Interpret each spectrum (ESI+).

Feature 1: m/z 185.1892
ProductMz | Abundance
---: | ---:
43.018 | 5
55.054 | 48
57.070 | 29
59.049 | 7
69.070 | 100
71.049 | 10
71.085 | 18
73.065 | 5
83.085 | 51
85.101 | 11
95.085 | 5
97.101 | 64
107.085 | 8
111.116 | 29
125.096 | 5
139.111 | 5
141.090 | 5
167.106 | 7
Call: C12H25O+; most likely C12H24O as [M+H]+. No structure assigned. Retention time: 0.1 min.
Fragment ions: 43.018 = C2H3O+ | 55.054 = C4H7+ | 57.070 = C4H9+ | 59.049 = C3H7O+ | 69.070 = C5H9+ | 71.049 = C4H7O+ | 71.085 = C5H11+ | 73.065 = C4H9O+ | 83.085 = C6H11+ | 85.101 = C6H13+ | 95.085 = C7H11+ | 97.101 = C7H13+ | 111.116 = C8H15+

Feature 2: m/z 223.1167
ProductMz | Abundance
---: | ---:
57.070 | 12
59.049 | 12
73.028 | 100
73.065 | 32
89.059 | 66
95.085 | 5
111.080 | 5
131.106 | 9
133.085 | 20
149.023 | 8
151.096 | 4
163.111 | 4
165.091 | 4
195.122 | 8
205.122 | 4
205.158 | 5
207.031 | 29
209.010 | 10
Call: C9H19O6+; most likely C9H18O6 as [M+H]+. No structure assigned. Retention time: 0.1 min.
Fragment ions: 57.070 = C4H9+ | 59.049 = C3H7O+ | 73.028 = C3H5O2+ | 73.065 = C4H9O+ | 89.059 = C4H9O2+ | 95.085 = C7H11+ | 111.080 = C7H11O+ | 131.106 = C7H15O2+ | 133.085 = C6H13O3+ | 151.096 = C6H15O4+ | 195.122 = C8H19O5+
Candidates for C9H18O6 [M+H]+, with the chance of each: 2-[2-[2-(2-hydroxyethoxy)ethoxy]ethoxy]ethyl formate, O=COCCOCCOCCOCCO: 0.50 | other: 0.50

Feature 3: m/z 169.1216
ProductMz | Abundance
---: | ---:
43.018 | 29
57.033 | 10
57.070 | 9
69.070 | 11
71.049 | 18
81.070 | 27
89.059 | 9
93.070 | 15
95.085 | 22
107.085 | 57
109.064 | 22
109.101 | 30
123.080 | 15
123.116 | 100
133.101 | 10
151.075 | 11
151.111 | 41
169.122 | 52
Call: C10H17O2+; most likely C10H16O2 as [M+H]+. No structure assigned. Retention time: 0.1 min.
Fragment ions: 43.018 = C2H3O+ | 57.033 = C3H5O+ | 57.070 = C4H9+ | 69.070 = C5H9+ | 71.049 = C4H7O+ | 81.070 = C6H9+ | 93.070 = C7H9+ | 95.085 = C7H11+ | 107.085 = C8H11+ | 109.064 = C7H9O+ | 109.101 = C8H13+ | 123.080 = C8H11O+ | 123.116 = C9H15+ | 133.101 = C10H13+ | 151.111 = C10H15O+ | 169.122 = C10H17O2+ precursor

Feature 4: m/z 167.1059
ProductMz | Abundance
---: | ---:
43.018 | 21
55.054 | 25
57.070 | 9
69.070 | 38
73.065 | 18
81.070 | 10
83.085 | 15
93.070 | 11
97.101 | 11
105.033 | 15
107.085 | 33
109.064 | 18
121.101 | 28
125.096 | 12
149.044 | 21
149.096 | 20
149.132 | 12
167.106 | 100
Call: Composition C10H15O2+; not identified further. Retention time: 0.2 min.
Fragment ions: 43.018 = C2H3O+ | 55.054 = C4H7+ | 57.070 = C4H9+ | 69.070 = C5H9+ | 73.065 = C4H9O+ | 81.070 = C6H9+ | 83.085 = C6H11+ | 93.070 = C7H9+ | 97.101 = C7H13+ | 105.033 = C7H5O+ | 107.085 = C8H11+ | 109.064 = C7H9O+ | 121.101 = C9H13+ | 125.096 = C8H13O+ | 149.096 = C10H13O+ | 167.106 = C10H15O2+ precursor

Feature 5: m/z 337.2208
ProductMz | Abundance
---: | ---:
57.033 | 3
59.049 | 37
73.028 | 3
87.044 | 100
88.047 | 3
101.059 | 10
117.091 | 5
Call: C16H33O7+; most likely C16H32O7 as [M+H]+. No structure assigned. Retention time: 0.2 min.
Fragment ions: 59.049 = C3H7O+ | 87.044 = C4H7O2+ | 101.059 = C5H9O2+ | 117.091 = C6H13O2+

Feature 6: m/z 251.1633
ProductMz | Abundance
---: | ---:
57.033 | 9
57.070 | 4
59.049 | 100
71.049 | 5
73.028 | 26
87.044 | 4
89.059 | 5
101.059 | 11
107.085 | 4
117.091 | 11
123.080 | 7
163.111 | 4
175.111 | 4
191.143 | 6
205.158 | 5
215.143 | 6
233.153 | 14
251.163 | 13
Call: Composition C15H23O3+; not identified further. Retention time: 0.2 min.
Fragment ions: 57.033 = C3H5O+ | 59.049 = C3H7O+ | 71.049 = C4H7O+ | 73.028 = C3H5O2+ | 87.044 = C4H7O2+ | 101.059 = C5H9O2+ | 107.085 = C8H11+ | 117.091 = C6H13O2+ | 123.080 = C8H11O+ | 163.111 = C11H15O+ | 175.111 = C12H15O+ | 191.143 = C13H19O+ | 205.158 = C14H21O+ | 215.143 = C15H19O+ | 233.153 = C15H21O2+ | 251.163 = C15H23O3+ precursor

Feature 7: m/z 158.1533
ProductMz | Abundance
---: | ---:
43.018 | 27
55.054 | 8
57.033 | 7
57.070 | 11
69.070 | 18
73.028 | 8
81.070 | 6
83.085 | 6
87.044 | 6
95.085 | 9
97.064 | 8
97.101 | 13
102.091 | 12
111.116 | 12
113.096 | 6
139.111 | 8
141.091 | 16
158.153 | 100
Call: C9H20NO+; most likely C9H19NO as [M+H]+. No structure assigned. Retention time: 0.2 min.
Fragment ions: 43.018 = C2H3O+ | 55.054 = C4H7+ | 57.033 = C3H5O+ | 57.070 = C4H9+ | 69.070 = C5H9+ | 81.070 = C6H9+ | 83.085 = C6H11+ | 95.085 = C7H11+ | 97.101 = C7H13+ | 102.091 = C5H12NO+ | 111.116 = C8H15+ | 113.096 = C7H13O+ | 158.153 = C9H20NO+ precursor

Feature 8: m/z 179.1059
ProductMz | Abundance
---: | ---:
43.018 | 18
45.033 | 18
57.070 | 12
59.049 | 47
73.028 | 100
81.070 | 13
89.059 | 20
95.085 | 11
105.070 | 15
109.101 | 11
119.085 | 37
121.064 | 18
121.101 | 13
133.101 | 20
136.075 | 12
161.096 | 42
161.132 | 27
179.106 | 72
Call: Composition C11H15O2+; not identified further. Retention time: 0.2 min.
Fragment ions: 43.018 = C2H3O+ | 45.033 = C2H5O+ | 57.070 = C4H9+ | 59.049 = C3H7O+ | 73.028 = C3H5O2+ | 81.070 = C6H9+ | 95.085 = C7H11+ | 105.070 = C8H9+ | 109.101 = C8H13+ | 119.085 = C9H11+ | 121.064 = C8H9O+ | 121.101 = C9H13+ | 133.101 = C10H13+ | 161.096 = C11H13O+ | 179.106 = C11H15O2+ precursor

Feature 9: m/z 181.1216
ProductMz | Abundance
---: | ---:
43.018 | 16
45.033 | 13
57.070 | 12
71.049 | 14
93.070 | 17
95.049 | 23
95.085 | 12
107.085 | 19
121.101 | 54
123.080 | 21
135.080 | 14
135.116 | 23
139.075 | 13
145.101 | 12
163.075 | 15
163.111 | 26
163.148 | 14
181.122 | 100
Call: Composition C11H17O2+; not identified further. Retention time: 0.3 min.
Fragment ions: 43.018 = C2H3O+ | 45.033 = C2H5O+ | 57.070 = C4H9+ | 71.049 = C4H7O+ | 93.070 = C7H9+ | 95.049 = C6H7O+ | 95.085 = C7H11+ | 107.085 = C8H11+ | 121.101 = C9H13+ | 123.080 = C8H11O+ | 135.080 = C9H11O+ | 135.116 = C10H15+ | 139.075 = C8H11O2+ | 145.101 = C11H13+ | 163.111 = C11H15O+ | 181.122 = C11H17O2+ precursor

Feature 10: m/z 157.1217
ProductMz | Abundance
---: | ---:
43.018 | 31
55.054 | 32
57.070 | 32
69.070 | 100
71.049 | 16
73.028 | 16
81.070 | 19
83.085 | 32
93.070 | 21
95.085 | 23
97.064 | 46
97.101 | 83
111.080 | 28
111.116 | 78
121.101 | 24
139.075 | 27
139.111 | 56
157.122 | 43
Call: C9H17O2+; most likely C9H16O2 as [M+H]+. No structure assigned. Retention time: 0.3 min.
Fragment ions: 43.018 = C2H3O+ | 55.054 = C4H7+ | 57.070 = C4H9+ | 69.070 = C5H9+ | 71.049 = C4H7O+ | 73.028 = C3H5O2+ | 81.070 = C6H9+ | 83.085 = C6H11+ | 93.070 = C7H9+ | 95.085 = C7H11+ | 97.064 = C6H9O+ | 97.101 = C7H13+ | 111.080 = C7H11O+ | 111.116 = C8H15+ | 121.101 = C9H13+ | 139.111 = C9H15O+ | 157.122 = C9H17O2+ precursor

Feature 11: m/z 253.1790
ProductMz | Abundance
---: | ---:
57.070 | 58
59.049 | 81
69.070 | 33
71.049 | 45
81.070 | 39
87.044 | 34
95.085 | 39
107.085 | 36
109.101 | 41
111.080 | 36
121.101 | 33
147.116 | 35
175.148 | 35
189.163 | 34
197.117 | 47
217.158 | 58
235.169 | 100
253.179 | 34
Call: C15H25O3+; most likely C15H24O3 as [M+H]+. No structure assigned. Retention time: 0.3 min.
Fragment ions: 57.070 = C4H9+ | 59.049 = C3H7O+ | 69.070 = C5H9+ | 71.049 = C4H7O+ | 81.070 = C6H9+ | 87.044 = C4H7O2+ | 95.085 = C7H11+ | 107.085 = C8H11+ | 109.101 = C8H13+ | 111.080 = C7H11O+ | 121.101 = C9H13+ | 147.116 = C11H15+ | 175.148 = C13H19+ | 189.163 = C14H21+ | 197.117 = C11H17O3+ | 217.158 = C15H21O+ | 235.169 = C15H23O2+ | 253.179 = C15H25O3+ precursor

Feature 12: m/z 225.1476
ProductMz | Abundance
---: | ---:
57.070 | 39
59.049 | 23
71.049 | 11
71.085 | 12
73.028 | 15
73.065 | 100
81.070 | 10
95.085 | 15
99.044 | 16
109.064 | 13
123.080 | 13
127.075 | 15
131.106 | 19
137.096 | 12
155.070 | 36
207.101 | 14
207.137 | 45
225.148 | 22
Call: Composition C13H21O3+; not identified further. Retention time: 0.3 min.
Fragment ions: 57.070 = C4H9+ | 59.049 = C3H7O+ | 71.049 = C4H7O+ | 71.085 = C5H11+ | 73.028 = C3H5O2+ | 73.065 = C4H9O+ | 81.070 = C6H9+ | 95.085 = C7H11+ | 99.044 = C5H7O2+ | 109.064 = C7H9O+ | 123.080 = C8H11O+ | 127.075 = C7H11O2+ | 131.106 = C7H15O2+ | 137.096 = C9H13O+ | 155.070 = C8H11O3+ | 207.137 = C13H19O2+ | 225.148 = C13H21O3+ precursor

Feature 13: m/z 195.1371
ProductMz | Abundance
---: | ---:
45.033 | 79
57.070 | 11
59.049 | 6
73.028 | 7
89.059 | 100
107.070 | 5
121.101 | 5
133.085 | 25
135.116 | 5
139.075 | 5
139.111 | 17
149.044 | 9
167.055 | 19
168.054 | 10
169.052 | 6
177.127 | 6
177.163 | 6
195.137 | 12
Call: C12H19O2+; most likely C12H18O2 as [M+H]+. No structure assigned. Retention time: 0.3 min.
Fragment ions: 45.033 = C2H5O+ | 57.070 = C4H9+ | 59.049 = C3H7O+ | 73.028 = C3H5O2+ | 121.101 = C9H13+ | 135.116 = C10H15+ | 139.075 = C8H11O2+ | 139.111 = C9H15O+ | 177.127 = C12H17O+ | 195.137 = C12H19O2+ precursor

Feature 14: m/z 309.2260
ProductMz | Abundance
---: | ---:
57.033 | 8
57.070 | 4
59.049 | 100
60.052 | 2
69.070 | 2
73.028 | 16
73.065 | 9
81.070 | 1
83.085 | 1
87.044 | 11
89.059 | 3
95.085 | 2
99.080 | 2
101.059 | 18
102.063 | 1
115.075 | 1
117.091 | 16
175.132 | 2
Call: C15H33O6+; most likely C15H32O6 as [M+H]+. No structure assigned. Retention time: 0.3 min.
Fragment ions: 57.033 = C3H5O+ | 59.049 = C3H7O+ | 73.028 = C3H5O2+ | 73.065 = C4H9O+ | 87.044 = C4H7O2+ | 101.059 = C5H9O2+ | 117.091 = C6H13O2+

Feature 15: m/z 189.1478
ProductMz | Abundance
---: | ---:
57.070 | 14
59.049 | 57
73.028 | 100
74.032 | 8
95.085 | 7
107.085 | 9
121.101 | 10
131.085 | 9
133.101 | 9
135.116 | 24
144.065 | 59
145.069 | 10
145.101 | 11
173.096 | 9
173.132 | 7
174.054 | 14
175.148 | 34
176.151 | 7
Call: C10H21O3+; most likely C10H20O3 as [M+H]+. No structure assigned. Retention time: 0.4 min.
Fragment ions: 57.070 = C4H9+ | 59.049 = C3H7O+ | 73.028 = C3H5O2+ | 95.085 = C7H11+ | 107.085 = C8H11+ | 121.101 = C9H13+ | 135.116 = C10H15+

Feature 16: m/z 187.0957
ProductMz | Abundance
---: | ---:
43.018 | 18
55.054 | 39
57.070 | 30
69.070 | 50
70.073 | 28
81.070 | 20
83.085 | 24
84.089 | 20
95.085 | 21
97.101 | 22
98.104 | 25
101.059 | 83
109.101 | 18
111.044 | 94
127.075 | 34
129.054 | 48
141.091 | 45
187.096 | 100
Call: Composition C9H15O4+; not identified further. Retention time: 0.4 min.
Fragment ions: 43.018 = C2H3O+ | 55.054 = C4H7+ | 57.070 = C4H9+ | 69.070 = C5H9+ | 81.070 = C6H9+ | 83.085 = C6H11+ | 95.085 = C7H11+ | 97.101 = C7H13+ | 101.059 = C5H9O2+ | 109.101 = C8H13+ | 111.044 = C6H7O2+ | 127.075 = C7H11O2+ | 129.054 = C6H9O3+ | 141.091 = C8H13O2+ | 187.096 = C9H15O4+ precursor

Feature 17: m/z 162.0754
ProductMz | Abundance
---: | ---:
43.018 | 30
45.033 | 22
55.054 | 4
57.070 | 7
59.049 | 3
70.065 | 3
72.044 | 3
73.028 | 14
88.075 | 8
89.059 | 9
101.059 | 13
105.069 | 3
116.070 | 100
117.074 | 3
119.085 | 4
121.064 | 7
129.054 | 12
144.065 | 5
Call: C6H12NO4+; most likely C6H11NO4 as [M+H]+. No structure assigned. Retention time: 0.4 min.
Fragment ions: 43.018 = C2H3O+ | 45.033 = C2H5O+ | 55.054 = C4H7+ | 57.070 = C4H9+ | 73.028 = C3H5O2+ | 88.075 = C4H10NO+ | 89.059 = C4H9O2+ | 101.059 = C5H9O2+ | 116.070 = C5H10NO2+ | 144.065 = C6H10NO3+

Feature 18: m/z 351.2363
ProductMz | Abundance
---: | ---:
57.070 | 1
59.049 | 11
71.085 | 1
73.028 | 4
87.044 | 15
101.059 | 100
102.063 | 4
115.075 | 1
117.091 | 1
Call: C17H35O7+; most likely C17H34O7 as [M+H]+. No structure assigned. Retention time: 0.4 min.
Fragment ions: 59.049 = C3H7O+ | 73.028 = C3H5O2+ | 87.044 = C4H7O2+ | 101.059 = C5H9O2+

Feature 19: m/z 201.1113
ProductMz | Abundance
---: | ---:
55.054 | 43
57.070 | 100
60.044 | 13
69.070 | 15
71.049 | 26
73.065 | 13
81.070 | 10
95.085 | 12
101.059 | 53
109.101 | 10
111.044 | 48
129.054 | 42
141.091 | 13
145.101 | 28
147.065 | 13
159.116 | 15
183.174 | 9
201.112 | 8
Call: Composition C10H17O4+; not identified further. Retention time: 0.4 min.
Fragment ions: 55.054 = C4H7+ | 57.070 = C4H9+ | 69.070 = C5H9+ | 71.049 = C4H7O+ | 73.065 = C4H9O+ | 81.070 = C6H9+ | 95.085 = C7H11+ | 101.059 = C5H9O2+ | 109.101 = C8H13+ | 111.044 = C6H7O2+ | 129.054 = C6H9O3+ | 141.091 = C8H13O2+ | 147.065 = C6H11O4+ | 201.112 = C10H17O4+ precursor

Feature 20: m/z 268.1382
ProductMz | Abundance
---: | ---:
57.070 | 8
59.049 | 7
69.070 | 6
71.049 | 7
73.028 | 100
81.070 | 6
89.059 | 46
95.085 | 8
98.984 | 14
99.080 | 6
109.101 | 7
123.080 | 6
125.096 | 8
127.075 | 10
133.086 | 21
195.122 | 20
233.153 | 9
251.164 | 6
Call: C10H22NO7+; most likely C10H18O7 as [M+NH4]+. No structure assigned. Retention time: 0.4 min.
Fragment ions: 57.070 = C4H9+ | 59.049 = C3H7O+ | 69.070 = C5H9+ | 71.049 = C4H7O+ | 73.028 = C3H5O2+ | 81.070 = C6H9+ | 89.059 = C4H9O2+ | 95.085 = C7H11+ | 99.080 = C6H11O+ | 109.101 = C8H13+ | 123.080 = C8H11O+ | 125.096 = C8H13O+ | 127.075 = C7H11O2+ | 133.086 = C6H13O3+ | 195.122 = C8H19O5+

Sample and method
Source: Archangium primigenium
Instrument: Orbitrap Fusion
Method: Orbitrap Fusion
Data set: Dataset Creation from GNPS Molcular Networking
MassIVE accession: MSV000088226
